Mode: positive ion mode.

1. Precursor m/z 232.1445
[57.0699:340]
[67.0540:130]
[70.0651:10000] "C4H8N+"
[79.0543:200]
[85.0632:310]
[91.0541:820] "C7H7+"
[95.0490:150]
[103.0542:190]
[105.0450:110]
[105.0697:470] "C8H9+"
[112.0868:270]
[113.0949:110]
[115.0544:130]
[116.0621:140]
[117.0697:210]
[129.0694:110]
[131.0853:290]
[133.1009:130]
[145.0761:180]
[159.1167:190]
[214.1339:970] "C13H16N3+"
[232.1446:7002] "precursor"
Result: Ion formula probably C13H18N3O+. (p = 0.78).

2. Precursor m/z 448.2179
[65.0675:1740]
[71.0492:7402] "C4H7O+"
[85.0285:10000] "C4H5O2+"
[108.0664:2000]
[129.0543:3401] "C6H9O3+"
[147.0651:2000] "C6H11O4+"
[157.1533:1801]
Result: Likely formula C20H30O10 ([M+NH4]+, ion C20H34NO10+). Likely class: Organooxygen compounds. (p = 0.96).
Possible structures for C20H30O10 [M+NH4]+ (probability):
- 0.06 2-Phenylethyl D-rutinoside, CC1OC(OCC2OC(OCCc3ccccc3)C(O)C(O)C2O)C(O)C(O)C1O
- 0.05 CCc1ccc(OC2OC(COC3OC(C)C(O)C(O)C3O)C(O)C(O)C2O)cc1 (in silico)
- 0.89 none of these

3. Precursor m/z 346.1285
[77.9421:437]
[106.0643:495] "C7H8N+"
[124.0753:526] "C7H10NO+"
[134.0600:8945] "C8H8NO+"
[152.0705:10000] "C8H10NO2+"
[169.1592:416]
[177.0554:579] "C10H9O3+"
Result: Likely formula C18H19NO6 ([M+H]+, ion C18H20NO6+). Likely class: Cinnamic acids and derivatives. (p = 0.99).
Possible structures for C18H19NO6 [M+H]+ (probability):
- 0.09 COc1cc(C=CC(=O)OCc2cnc(C)c(O)c2CO)ccc1O (in silico)
- 0.03 COc1cc(C=CC(=O)OCc2c(CO)cnc(C)c2O)ccc1O (in silico)
- 0.88 none of these

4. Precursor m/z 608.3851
[87.0443:1746] "C4H7O2+"
[89.0597:10000] "C4H9O2+ (piece *CCOCCO)"
[92.0257:1587] "C6H4O+•"
[98.0054:1349]
[133.0864:4126] "C6H13O3+ (piece *CCOCCOCCO)"
Result: C26H54O14, seen as [M+NH4]+; assigned to HO-PEG13-OH, OCCOCCOCCOCCOCCOCCOCCOCCOCCOCCOCCOCCOCCO. Likely class: Organooxygen compounds. (p = 0.91).
Possible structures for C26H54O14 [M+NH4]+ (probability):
- 0.91 HO-PEG13-OH, OCCOCCOCCOCCOCCOCCOCCOCCOCCOCCOCCOCCOCCO
- 0.09 none of these

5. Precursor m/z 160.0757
[55.9344:1720]
[56.9349:860]
[67.0416:193]
[71.9293:151]
[72.0808:419]
[72.9371:269]
[90.9476:613]
[91.0539:161] "C7H7+"
[91.9482:172]
[105.0700:796] "C8H9+"
[108.9586:172]
[113.9638:312]
[115.0542:2258] "C9H7+"
[115.9730:226]
[117.0574:1183] "C8H7N+•"
[125.9604:183]
[129.9521:290]
[130.0648:193] "C9H8N+"
[131.0724:204]
[131.9749:366]
[132.0809:1505] "C9H10N+"
[133.0520:247] "C8H7NO+•"
[133.0652:333] "C9H9O+"
[142.0653:441] "C10H8N+"
[143.0732:409] "C10H9N+•"
[147.9632:290]
[154.9906:183]
[160.0757:10000] "precursor"
Result: Ion formula C10H10NO+; adduct and structure open. May be an in-source fragment. (p = 0.99).

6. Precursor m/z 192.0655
[78.0464:117]
[91.0541:938] "C7H7+"
[97.0652:100]
[104.0496:271]
[105.0573:1792] "C7H7N+•"
[116.0494:333]
[117.0573:3542] "C8H7N+•"
[118.0646:354]
[119.0492:1229] "C8H7O+"
[121.0646:1292] "C8H9O+"
[128.0499:146]
[132.0444:1542] "C8H6NO+"
[133.0522:6040] "C8H7NO+•"
[134.0599:812] "C8H8NO+"
[144.0556:292]
[146.0601:4583] "C9H8NO+"
[147.0679:1354] "C9H9NO+•"
[148.0757:10000] "C9H10NO+"
[149.0801:125]
[161.0471:208]
[164.0708:271]
[174.0548:1083] "C10H8NO2+"
[192.0656:4583] "precursor"
Result: Likely formula C10H9NO3 ([M+H]+, ion C10H10NO3+). Likely class: Indoles and derivatives. (p = 0.95).
Possible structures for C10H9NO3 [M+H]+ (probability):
- 0.43 1-Methoxyindole-3-carboxylic acid, COn1cc(C(=O)O)c2ccccc21
- 0.03 2-methoxyindole-1-carboxylic acid, COc1cc2ccccc2n1C(=O)O
- 0.54 none of these

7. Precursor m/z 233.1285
[105.0701:1118] "C8H9+"
[107.0922:524]
[115.0542:1294] "C9H7+"
[132.0810:765] "C9H10N+"
[159.1175:1471] "C12H15+"
[160.0757:10000] "C10H10NO+"
[187.1486:706]
Result: Likely formula C13H16N2O2 ([M+H]+, ion C13H17N2O2+). (p = 0.97).

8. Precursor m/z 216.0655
[78.0337:417] "C5H4N+"
[96.0443:10000] "C5H6NO+"
[124.0392:3916] "C6H6NO2+"
[137.0231:117]
[146.0605:100]
[174.0547:208]
[198.0552:167]
[216.0646:1250] "precursor"
Result: Likely formula C12H9NO3 ([M+H]+, ion C12H10NO3+). (p = 0.96).

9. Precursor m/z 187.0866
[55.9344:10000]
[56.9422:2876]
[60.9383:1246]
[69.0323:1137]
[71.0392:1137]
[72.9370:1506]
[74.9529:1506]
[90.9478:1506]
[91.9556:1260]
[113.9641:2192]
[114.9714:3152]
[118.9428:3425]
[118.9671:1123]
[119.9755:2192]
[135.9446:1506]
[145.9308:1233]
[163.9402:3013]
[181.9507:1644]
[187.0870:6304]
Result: Unknown.

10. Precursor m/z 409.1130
[186.0316:2922] "C11H6O3+•"
[187.0400:1349]
[201.0554:2247] "C12H9O3+"
[203.0347:1045] "C11H7O4+"
[230.0585:2360]
[232.0375:9326] "C12H8O5+•"
[247.0597:10000] "C13H11O5+"
[409.1150:5059] "precursor"
Result: Likely formula C19H20O10 ([M+H]+, ion C19H21O10+). (p = 0.97).
Possible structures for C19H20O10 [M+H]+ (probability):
- 0.26 khelloside, COc1c2ccoc2cc2oc(COC3OC(CO)C(O)C(O)C3O)cc(=O)c12
- 0.74 none of these

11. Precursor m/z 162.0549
[42.0338:111]
[79.0542:1666] "C6H7+"
[89.0386:444] "C7H5+"
[91.0544:122]
[95.0491:400] "C6H7O+"
[103.0545:167]
[105.0335:1777] "C7H5O+"
[105.0445:267]
[106.0651:5444] "C7H8N+"
[107.0492:233]
[116.0494:478] "C8H6N+"
[116.9660:578]
[133.0282:122]
[133.0522:1222] "C8H7NO+•"
[134.0600:10000] "C8H8NO+"
[135.0443:356]
[135.0633:167]
[139.9822:611]
[162.0549:7334] "precursor"
Result: Ion formula C9H8NO2+; adduct and structure open. (p = 1.00).
Possible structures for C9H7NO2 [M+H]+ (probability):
- 0.41 1-Methylisatin, CN1C(=O)C(=O)c2ccccc21
- 0.03 Cn1c2occc2c2ccoc21
- 0.56 none of these

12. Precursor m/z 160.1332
[41.0385:558] "C3H5+"
[42.0337:500] "C2H4N+"
[43.0542:1039] "C3H7+"
[44.0494:2692] "C2H6N+"
[55.9344:3076]
[56.9348:1520]
[62.0600:10000] "C2H8NO+"
[71.0855:3076] "C5H11+"
[72.0808:866] "C4H10N+"
[72.9371:635]
[90.9476:1039]
[99.0803:1462] "C6H11O+"
[105.0702:1116]
[113.9638:442]
[114.9714:519]
[115.0541:3463]
[115.9725:481]
[117.0573:1770]
[129.9522:442]
[131.9740:539]
[132.0808:2308]
[133.0523:442]
[133.0649:712]
[142.0651:635]
[143.0727:481]
[143.1066:1020] "C8H15O2+"
[147.9632:442]
[160.1328:693] "precursor"
Result: Ion formula C8H18NO2+; adduct and structure open. (p = 1.00).

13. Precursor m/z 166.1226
[74.0816:547]
[84.9598:567]
[109.0521:4067] "C6H7NO+•"
[166.1225:10000] "precursor"
Result: Ion formula C10H16NO+; adduct and structure open. (p = 0.98).

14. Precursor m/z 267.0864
[60.0170:3333]
[205.0501:8149] "C11H9O4+"
[206.0575:10000] "C11H10O4+•"
[217.0499:4075] "C12H9O4+"
[234.0528:3667] "C12H10O5+•"
[249.0752:8521] "C13H13O5+"
Result: Likely formula C13H14O6 ([M+H]+, ion C13H15O6+). (p = 0.97).

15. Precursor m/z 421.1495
[75.0241:2808]
[115.0070:3096]
[205.0499:4517] "C11H9O4+"
[259.0974:10000] "C15H15O4+"
Result: Ion formula C21H25O9+; adduct and structure open. (p = 0.92).
Possible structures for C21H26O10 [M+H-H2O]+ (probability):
- 0.12 sec-o-Glucosylhamaudol, Cc1cc(=O)c2c(O)c3c(cc2o1)OC(C)(C)C(OC1OC(CO)C(O)C(O)C1O)C3
- 0.88 none of these

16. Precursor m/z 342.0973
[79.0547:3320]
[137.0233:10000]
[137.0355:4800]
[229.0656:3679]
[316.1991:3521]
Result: No annotation.

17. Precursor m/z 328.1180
[62.0601:1627] "C2H8NO+"
[89.0392:2354] "C7H5+"
[117.0336:3921] "C8H5O+"
[135.9170:1588]
[139.9039:1705]
[145.0288:6665] "C9H5O2+"
[177.0546:10000] "C10H9O3+"
Result: Likely formula C18H17NO5 ([M+H]+, ion C18H18NO5+). (p = 0.78).
Possible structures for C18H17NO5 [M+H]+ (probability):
- 0.10 Terrestriamide, COc1cc(C=CC(=O)NCC(=O)c2ccc(O)cc2)ccc1O
- 0.90 none of these

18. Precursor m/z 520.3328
[59.0490:493] "C3H7O+"
[73.0648:275]
[87.0440:1188] "C4H7O2+"
[89.0597:10000] "C4H9O2+"
[107.0700:275]
[130.0861:986]
[131.0706:159]
[133.0859:4639] "C6H13O3+"
[177.1117:942] "C8H17O4+"
Result: Ion formula C22H50NO12+; adduct and structure open. Likely class: Organooxygen compounds. (p = 0.98).

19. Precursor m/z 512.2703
[55.0543:625] "C4H7+"
[57.0336:938] "C3H5O+"
[59.0491:619] "C3H7O+"
[67.0542:1375] "C5H7+"
[69.0335:562] "C4H5O+"
[71.0491:8125] "C4H7O+"
[73.0285:500] "C3H5O2+"
[75.0441:625] "C3H7O2+"
[79.0543:1250] "C6H7+"
[81.0699:4500] "C6H9+"
[83.0492:1188] "C5H7O+"
[83.0855:750] "C6H11+"
[85.0284:10000] "C4H5O2+"
[85.0648:569] "C5H9O+"
[91.0541:2000] "C7H7+"
[93.0698:4688] "C7H9+"
[95.0494:1000] "C6H7O+"
[95.0854:1750] "C7H11+"
[97.0283:531] "C5H5O2+"
[105.0700:875] "C8H9+"
[107.0854:2312] "C8H11+"
[109.0652:625] "C7H9O+"
[109.1012:1063] "C8H13+"
[111.0437:687] "C6H7O2+"
[119.0858:506] "C9H11+"
[129.0547:2438] "C6H9O3+"
[135.1169:3188] "C10H15+"
[137.1326:587] "C10H17+"
Result: Likely formula C22H38O12 ([M+NH4]+, ion C22H42NO12+). (p = 0.95).

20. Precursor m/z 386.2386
[87.0440:10000] "C4H7O2+"
[88.1257:279]
[89.0596:828] "C4H9O2+"
[111.1305:321]
[113.8554:327]
[133.0859:448] "C6H13O3+"
[173.9082:279]
Result: Likely formula C16H32O9 ([M+NH4]+, ion C16H36NO9+). (p = 0.97).
Possible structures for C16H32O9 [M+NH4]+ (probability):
- 0.07 CC(=O)OCCOCCOCCOCCOCCOCCOCCO (in silico)
- 0.03 COC(=O)CCOCCOCCOCCOCCOCCOCCO
- 0.90 none of these
